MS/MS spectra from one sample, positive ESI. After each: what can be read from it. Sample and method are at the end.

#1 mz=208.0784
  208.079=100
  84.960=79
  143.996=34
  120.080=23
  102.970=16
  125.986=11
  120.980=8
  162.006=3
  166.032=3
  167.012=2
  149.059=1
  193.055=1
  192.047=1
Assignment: Unassigned. tR 3.8 min.

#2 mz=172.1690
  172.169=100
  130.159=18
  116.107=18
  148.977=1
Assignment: Likely formula C10H21NO ([M+H]+, ion C10H22NO+). tR 3.8 min.
Peaks: m/z 172.169 C10H22NO+ (precursor); m/z 130.159 C8H20N+ loss of C2H2O; m/z 116.107 C6H14NO+ loss of C4H8
Chance of each structure for C10H21NO [M+H]+: N,N-Dibutylacetamide, CCCCN(CCCC)C(C)=O: 17%; none of these: 83%

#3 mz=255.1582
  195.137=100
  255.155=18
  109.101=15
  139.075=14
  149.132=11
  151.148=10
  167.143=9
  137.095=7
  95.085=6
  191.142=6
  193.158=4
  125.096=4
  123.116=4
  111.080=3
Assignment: The ion is C14H23O4+. tR 3.8 min.
Peaks: m/z 195.137 C12H19O2+ loss of C2H4O2; m/z 191.142 C13H19O+ loss of CH2O2 + H2O; m/z 167.143 C11H19O+ loss of C3H4O3; m/z 151.148 C11H19+; m/z 149.132 C11H17+; m/z 139.075 C8H11O2+; m/z 137.095 C9H13O+; m/z 109.101 C8H13+; m/z 95.085 C7H11+

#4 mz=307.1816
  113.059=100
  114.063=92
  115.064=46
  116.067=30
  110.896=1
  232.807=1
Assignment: Unassigned. tR 4.0 min.

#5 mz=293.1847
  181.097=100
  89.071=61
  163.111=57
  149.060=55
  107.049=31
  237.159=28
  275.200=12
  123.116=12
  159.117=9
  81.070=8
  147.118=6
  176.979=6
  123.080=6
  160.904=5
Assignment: Likely formula C16H24N2O3 ([M+H]+, ion C16H25N2O3+). Likely class: Benzene and substituted derivatives. tR 4.2 min.
Peaks: m/z 237.159 C13H21N2O2+ loss of C3H4O; m/z 181.097 C9H13N2O2+; m/z 163.111 C11H15O+; m/z 159.117 C12H15+; m/z 149.060 C9H9O2+; m/z 123.116 C9H15+; m/z 123.080 C8H11O+; m/z 107.049 C7H7O+; m/z 89.071 C3H9N2O+; m/z 81.070 C6H9+
Chance of each structure for C16H24N2O3 [M+H]+: CCC(=O)NNC(=O)CCc1ccc(O)c(C(C)(C)C)c1 (in silico): 19%; none of these: 81%

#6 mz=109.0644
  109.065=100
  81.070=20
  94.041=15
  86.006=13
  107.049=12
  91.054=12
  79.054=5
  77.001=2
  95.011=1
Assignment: Likely formula C7H8O ([M+H]+, ion C7H9O+). Likely class: Phenols. tR 4.3 min.
Peaks: m/z 109.065 C7H9O+ (precursor); m/z 94.041 C6H6O+•; m/z 91.054 C7H7+ loss of H2O; m/z 81.070 C6H9+ loss of CO; m/z 79.054 C6H7+ loss of CH2O
Chance of each structure for C7H8O [M+H]+: O-Cresol, Cc1ccccc1O: 33%; p-cresol, Cc1ccc(O)cc1: 6%; Cc1cccc(O)c1: 4%; none of these: 57%

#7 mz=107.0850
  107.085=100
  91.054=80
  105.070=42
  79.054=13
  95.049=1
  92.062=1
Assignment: The ion is C8H11+. tR 4.5 min.
Peaks: m/z 107.085 C8H11+ (precursor); m/z 91.054 C7H7+ loss of CH4; m/z 79.054 C6H7+ loss of C2H4
Chance of each structure for C8H12O [M+H-H2O]+: 2,5-dimethylcyclohexa-2,4-dien-1-ol, CC1=CC=C(C)C(O)C1: 7%; 1,5-dimethylcyclohexa-2,4-dien-1-ol, CC1=CC=CC(C)(O)C1: 6%; 1,4-dimethylcyclohexa-2,4-dien-1-ol, CC1=CCC(C)(O)C=C1: 5%; none of these: 82%

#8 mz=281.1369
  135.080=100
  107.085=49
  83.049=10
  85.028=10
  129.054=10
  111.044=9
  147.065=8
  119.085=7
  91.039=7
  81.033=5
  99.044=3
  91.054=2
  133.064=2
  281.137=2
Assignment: The ion is C15H21O5+. tR 4.5 min.
Peaks: m/z 281.137 C15H21O5+ (precursor); m/z 147.065 C6H11O4+; m/z 135.080 C9H11O+; m/z 129.054 C6H9O3+; m/z 119.085 C9H11+; m/z 111.044 C6H7O2+; m/z 107.085 C8H11+; m/z 91.039 C3H7O3+; m/z 85.028 C4H5O2+; m/z 83.049 C5H7O+; m/z 81.033 C5H5O+
Chance of each structure for C15H22O6 [M+H-H2O]+: Cc1ccc(C2OC(CO)C(O)C(C(O)CO)O2)cc1C: 9%; Cc1ccc(C2OCC(O)C(C(O)C(O)CO)O2)c(C)c1: 5%; none of these: 86%

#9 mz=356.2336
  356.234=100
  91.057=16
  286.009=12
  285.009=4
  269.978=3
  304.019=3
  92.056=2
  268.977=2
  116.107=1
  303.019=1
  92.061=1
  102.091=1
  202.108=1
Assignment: Unassigned. tR 4.5 min.

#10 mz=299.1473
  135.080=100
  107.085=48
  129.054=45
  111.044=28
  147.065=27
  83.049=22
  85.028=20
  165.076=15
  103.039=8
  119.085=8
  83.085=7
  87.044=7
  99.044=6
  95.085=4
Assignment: Likely formula C15H22O6 ([M+H]+, ion C15H23O6+). tR 4.6 min.
Peaks: m/z 165.076 C6H13O5+; m/z 147.065 C6H11O4+; m/z 135.080 C9H11O+; m/z 129.054 C6H9O3+; m/z 119.085 C9H11+; m/z 111.044 C6H7O2+; m/z 107.085 C8H11+; m/z 103.039 C4H7O3+; m/z 99.044 C5H7O2+; m/z 95.085 C7H11+; m/z 87.044 C4H7O2+; m/z 85.028 C4H5O2+; m/z 83.085 C6H11+; m/z 83.049 C5H7O+
Chance of each structure for C15H22O6 [M+H]+: Cc1ccc(C2OCC(O)C(C(O)C(O)CO)O2)cc1C: 11%; Cc1ccc(C2OC(CO)C(O)C(C(O)CO)O2)cc1C: 8%; Cc1ccc(C2OCC(O)C(C(O)C(O)CO)O2)c(C)c1: 6%; none of these: 75%

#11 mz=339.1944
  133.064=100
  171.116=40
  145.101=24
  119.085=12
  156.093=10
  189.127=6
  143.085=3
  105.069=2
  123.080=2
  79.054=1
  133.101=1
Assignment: The ion is C22H27O3+. Likely class: Benzene and substituted derivatives. tR 4.6 min.
Peaks: m/z 189.127 C13H17O+; m/z 171.116 C13H15+; m/z 156.093 C12H12+•; m/z 145.101 C11H13+; m/z 133.064 C9H9O+; m/z 119.085 C9H11+

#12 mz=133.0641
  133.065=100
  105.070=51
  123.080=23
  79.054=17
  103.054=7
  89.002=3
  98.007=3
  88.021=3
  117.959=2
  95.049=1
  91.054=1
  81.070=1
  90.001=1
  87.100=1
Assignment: The ion is C9H9O+. Likely class: Benzene and substituted derivatives. tR 4.6 min.
Peaks: m/z 133.065 C9H9O+ (precursor); m/z 105.070 C8H9+ loss of CO; m/z 103.054 C8H7+ loss of CH2O; m/z 79.054 C6H7+ loss of C3H2O

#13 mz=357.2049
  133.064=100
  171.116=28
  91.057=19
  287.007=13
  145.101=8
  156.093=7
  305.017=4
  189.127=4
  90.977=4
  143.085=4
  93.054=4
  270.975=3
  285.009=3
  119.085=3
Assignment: The ion is C22H29O4+. Likely class: Benzene and substituted derivatives. tR 4.6 min.
Peaks: m/z 189.127 C13H17O+; m/z 171.116 C13H15+; m/z 145.101 C11H13+; m/z 133.064 C9H9O+

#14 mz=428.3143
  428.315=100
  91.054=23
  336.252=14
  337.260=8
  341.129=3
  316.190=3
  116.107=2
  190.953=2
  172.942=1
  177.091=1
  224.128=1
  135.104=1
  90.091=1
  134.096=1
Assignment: The ion is C27H42NO3+. tR 4.6 min.
Peaks: m/z 428.315 C27H42NO3+ (precursor); m/z 337.260 C20H35NO3+•; m/z 336.252 C20H34NO3+ loss of C7H8; m/z 316.190 C19H26NO3+; m/z 224.128 C12H18NO3+; m/z 177.091 C11H13O2+; m/z 116.107 C6H14NO+; m/z 91.054 C7H7+; m/z 90.091 C4H12NO+

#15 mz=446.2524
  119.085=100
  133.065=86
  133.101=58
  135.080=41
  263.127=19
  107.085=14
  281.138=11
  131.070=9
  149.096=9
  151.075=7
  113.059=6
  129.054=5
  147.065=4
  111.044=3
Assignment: Likely formula C25H32O6 ([M+NH4]+, ion C25H36NO6+). tR 4.7 min.
Peaks: m/z 281.138 C15H21O5+; m/z 263.127 C15H19O4+; m/z 151.075 C9H11O2+; m/z 149.096 C10H13O+; m/z 147.065 C6H11O4+; m/z 135.080 C9H11O+; m/z 133.101 C10H13+; m/z 133.065 C9H9O+; m/z 131.070 C6H11O3+; m/z 129.054 C6H9O3+; m/z 119.085 C9H11+; m/z 113.059 C6H9O2+; m/z 107.085 C8H11+
Chance of each structure for C25H32O6 [M+NH4]+: Cc1ccc(C2OC3COC(c4ccc(C(C)C)cc4)OC3C(C(O)CO)O2)cc1C: 19%; Cc1ccc(C2OCC3OC(c4ccc(C(C)C)cc4)OC(C(O)CO)C3O2)cc1C: 10%; Cc1ccc(C2OC(C(O)CO)C3OC(c4ccc(C)c(C)c4)OC(C)C3O2)cc1C: 5%; none of these: 66%

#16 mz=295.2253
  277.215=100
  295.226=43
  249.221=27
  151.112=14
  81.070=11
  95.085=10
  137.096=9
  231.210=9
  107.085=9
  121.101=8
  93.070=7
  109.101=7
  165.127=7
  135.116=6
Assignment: The ion is C18H31O3+. tR 4.8 min.
Peaks: m/z 295.226 C18H31O3+ (precursor); m/z 277.215 C18H29O2+ loss of H2O; m/z 249.221 C17H29O+ loss of CH2O2; m/z 231.210 C17H27+ loss of CH2O2 + H2O; m/z 165.127 C11H17O+; m/z 151.112 C10H15O+; m/z 137.096 C9H13O+; m/z 135.116 C10H15+; m/z 121.101 C9H13+; m/z 109.101 C8H13+; m/z 107.085 C8H11+; m/z 95.085 C7H11+; m/z 93.070 C7H9+; m/z 81.070 C6H9+

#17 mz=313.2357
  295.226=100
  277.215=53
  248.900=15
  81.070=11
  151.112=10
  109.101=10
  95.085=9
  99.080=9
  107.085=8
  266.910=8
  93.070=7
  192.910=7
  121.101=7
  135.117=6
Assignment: Likely formula C18H32O4 ([M+H]+, ion C18H33O4+). tR 4.8 min.
Peaks: m/z 295.226 C18H31O3+ loss of H2O; m/z 277.215 C18H29O2+ loss of 2 H2O; m/z 151.112 C10H15O+; m/z 135.117 C10H15+; m/z 121.101 C9H13+; m/z 109.101 C8H13+; m/z 107.085 C8H11+; m/z 99.080 C6H11O+; m/z 95.085 C7H11+; m/z 93.070 C7H9+; m/z 81.070 C6H9+

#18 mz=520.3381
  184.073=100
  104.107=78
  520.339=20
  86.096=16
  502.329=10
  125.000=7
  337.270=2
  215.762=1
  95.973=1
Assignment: Level 3: LPC 18:2 | C26H50NO7P | [M+H]+. tR 4.9 min.
Peaks: m/z 520.339 C26H51NO7P+ (precursor); m/z 502.329 C26H49NO6P+ loss of H2O; m/z 184.073 C5H15NO4P+; m/z 125.000 C2H6O4P+; m/z 104.107 C5H14NO+; m/z 86.096 C5H12N+

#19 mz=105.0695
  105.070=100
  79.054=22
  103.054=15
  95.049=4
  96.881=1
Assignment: The ion is C8H9+. tR 5.0 min.
Peaks: m/z 105.070 C8H9+ (precursor); m/z 79.054 C6H7+ loss of C2H2

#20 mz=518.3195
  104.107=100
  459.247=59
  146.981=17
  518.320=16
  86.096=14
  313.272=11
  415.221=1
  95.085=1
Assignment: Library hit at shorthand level: LPC 16:0 | C24H50NO7P | [M+Na]+. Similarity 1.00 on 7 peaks. tR 5.0 min.
Peaks: m/z 518.320 C24H50NNaO7P+ (precursor); m/z 459.247 C21H41NaO7P+ loss of C3H9N; m/z 415.221 C19H37NaO6P+; m/z 313.272 C19H37O3+; m/z 146.981 C2H5NaO4P+; m/z 104.107 C5H14NO+; m/z 95.085 C7H11+; m/z 86.096 C5H12N+

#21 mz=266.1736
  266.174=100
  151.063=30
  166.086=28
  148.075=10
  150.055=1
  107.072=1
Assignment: Likely formula C15H23NO3 ([M+H]+, ion C15H24NO3+). tR 5.0 min.
Peaks: m/z 266.174 C15H24NO3+ (precursor); m/z 166.086 C9H12NO2+; m/z 151.063 C8H9NO2+•; m/z 148.075 C9H10NO+
Chance of each structure for C15H23NO3 [M+H]+: 2-butoxyethyl 4-(dimethylamino)benzoate, CCCCOCCOC(=O)c1ccc(N(C)C)cc1: 46%; 6-hydroxyhexyl 4-(dimethylamino)benzoate, CN(C)c1ccc(C(=O)OCCCCCCO)cc1: 23%; none of these: 31%

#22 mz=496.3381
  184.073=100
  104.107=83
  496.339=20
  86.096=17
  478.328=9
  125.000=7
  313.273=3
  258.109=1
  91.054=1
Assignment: LPC 16:0, C24H50NO7P, [M+H]+; lysophosphatidylcholine by its class-specific fragments. The spectrum gives chain length, not branching or attachment site. tR 5.1 min.
Peaks: m/z 496.339 C24H51NO7P+ (precursor); m/z 478.328 C24H49NO6P+ loss of H2O; m/z 184.073 C5H15NO4P+; m/z 125.000 C2H6O4P+; m/z 104.107 C5H14NO+; m/z 86.096 C5H12N+

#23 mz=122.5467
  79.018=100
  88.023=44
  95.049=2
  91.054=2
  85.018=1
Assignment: Unknown. tR 5.1 min.

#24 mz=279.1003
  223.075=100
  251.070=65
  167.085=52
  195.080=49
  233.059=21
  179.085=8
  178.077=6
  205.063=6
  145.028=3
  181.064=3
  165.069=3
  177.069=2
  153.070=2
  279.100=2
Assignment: Likely formula C18H14O3 ([M+H]+, ion C18H15O3+). tR 5.1 min.
Peaks: m/z 279.100 C18H15O3+ (precursor); m/z 251.070 C16H11O3+ loss of C2H4; m/z 233.059 C16H9O2+ loss of C2H6O; m/z 223.075 C15H11O2+ loss of C3H4O; m/z 195.080 C14H11O+ loss of C4H4O2; m/z 179.085 C14H11+; m/z 167.085 C13H11+
Chance of each structure for C18H14O3 [M+H]+: 2-ethoxy-3-phenylnaphthalene-1,4-dione, CCOC1=C(c2ccccc2)C(=O)c2ccccc2C1=O: 34%; 2-ethoxy-6-phenylnaphthalene-1,4-dione, CCOC1=CC(=O)c2cc(-c3ccccc3)ccc2C1=O: 12%; 2-(4-ethoxyphenyl)naphthalene-1,4-dione, CCOc1ccc(C2=CC(=O)c3ccccc3C2=O)cc1: 5%; 2-ethoxy-5-phenylnaphthalene-1,4-dione, CCOC1=CC(=O)c2c(cccc2-c2ccccc2)C1=O: 3%; none of these: 46%

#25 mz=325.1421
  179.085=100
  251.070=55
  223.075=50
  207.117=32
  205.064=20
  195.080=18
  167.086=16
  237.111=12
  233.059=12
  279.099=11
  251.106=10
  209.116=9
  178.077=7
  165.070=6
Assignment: The ion is C20H21O4+. tR 5.1 min.
Peaks: m/z 279.099 C18H15O3+ loss of C2H6O; m/z 251.106 C17H15O2+ loss of C3H6O2; m/z 251.070 C16H11O3+ loss of C4H10O; m/z 237.111 C13H17O4+ loss of C7H4; m/z 223.075 C15H11O2+; m/z 209.116 C12H17O3+; m/z 207.117 C16H15+; m/z 205.064 C15H9O+; m/z 195.080 C14H11O+; m/z 179.085 C14H11+; m/z 167.086 C13H11+; m/z 165.070 C13H9+

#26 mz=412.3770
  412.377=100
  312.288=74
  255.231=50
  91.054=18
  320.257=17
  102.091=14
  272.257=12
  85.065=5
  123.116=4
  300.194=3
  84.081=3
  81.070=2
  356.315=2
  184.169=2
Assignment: Likely formula C25H49NO3 ([M+H]+, ion C25H50NO3+). Likely class: Fatty Acyls. tR 5.2 min.
Peaks: m/z 412.377 C25H50NO3+ (precursor); m/z 312.288 C19H38NO2+; m/z 272.257 C16H34NO2+; m/z 255.231 C16H31O2+; m/z 123.116 C9H15+; m/z 102.091 C5H12NO+; m/z 91.054 C7H7+; m/z 85.065 C5H9O+; m/z 84.081 C5H10N+
Chance of each structure for C25H49NO3 [M+H]+: CCCCCCCCCCCCCC(=O)OCCN1C(C)(C)CC(O)CC1(C)C (in silico): 18%; none of these: 82%

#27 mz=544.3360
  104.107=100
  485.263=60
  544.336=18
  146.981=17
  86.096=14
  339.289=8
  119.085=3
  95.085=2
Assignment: Lipid LPC 18:1 (C26H52NO7P, [M+Na]+), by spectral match. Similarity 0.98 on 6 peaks. tR 5.2 min.
Peaks: m/z 544.336 C26H52NNaO7P+ (precursor); m/z 485.263 C23H43NaO7P+ loss of C3H9N; m/z 339.289 C21H39O3+; m/z 146.981 C2H5NaO4P+; m/z 104.107 C5H14NO+; m/z 95.085 C7H11+; m/z 86.096 C5H12N+

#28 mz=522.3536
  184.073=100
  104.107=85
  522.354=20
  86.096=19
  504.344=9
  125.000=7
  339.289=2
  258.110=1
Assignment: lysophosphatidylcholine; LPC 18:1; C26H52NO7P; [M+H]+. tR 5.2 min.
Peaks: m/z 522.354 C26H53NO7P+ (precursor); m/z 504.344 C26H51NO6P+ loss of H2O; m/z 184.073 C5H15NO4P+; m/z 125.000 C2H6O4P+; m/z 104.107 C5H14NO+; m/z 86.096 C5H12N+

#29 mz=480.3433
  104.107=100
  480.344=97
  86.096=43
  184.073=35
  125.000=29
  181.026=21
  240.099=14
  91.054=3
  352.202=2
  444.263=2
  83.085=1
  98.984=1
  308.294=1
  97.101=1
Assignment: The ion is C24H51NO6P+. Likely class: Glycerophospholipids. tR 5.2 min.
Peaks: m/z 480.344 C24H51NO6P+ (precursor); m/z 240.099 C8H19NO5P+; m/z 184.073 C5H15NO4P+; m/z 181.026 C5H10O5P+; m/z 125.000 C2H6O4P+; m/z 104.107 C5H14NO+; m/z 86.096 C5H12N+

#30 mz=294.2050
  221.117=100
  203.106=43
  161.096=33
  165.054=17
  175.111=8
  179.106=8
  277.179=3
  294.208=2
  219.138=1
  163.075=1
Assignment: The ion is C17H28NO3+. Likely class: Benzene and substituted derivatives. tR 5.2 min.
Peaks: m/z 294.208 C17H28NO3+ (precursor); m/z 221.117 C13H17O3+ loss of C4H11N; m/z 179.106 C11H15O2+; m/z 175.111 C12H15O+; m/z 165.054 C9H9O3+; m/z 161.096 C11H13O+

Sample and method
Organism or sample type: Homo sapiens
Mass spectrometer: Q Exactive
Preparation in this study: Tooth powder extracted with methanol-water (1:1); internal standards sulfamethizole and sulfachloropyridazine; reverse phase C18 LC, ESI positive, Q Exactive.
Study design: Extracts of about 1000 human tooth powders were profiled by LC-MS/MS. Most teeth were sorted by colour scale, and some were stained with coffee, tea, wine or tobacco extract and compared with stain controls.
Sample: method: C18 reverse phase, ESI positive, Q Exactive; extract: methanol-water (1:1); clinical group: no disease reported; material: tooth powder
Study: phase2 1000 teeth
Keywords: Teeth, Stains
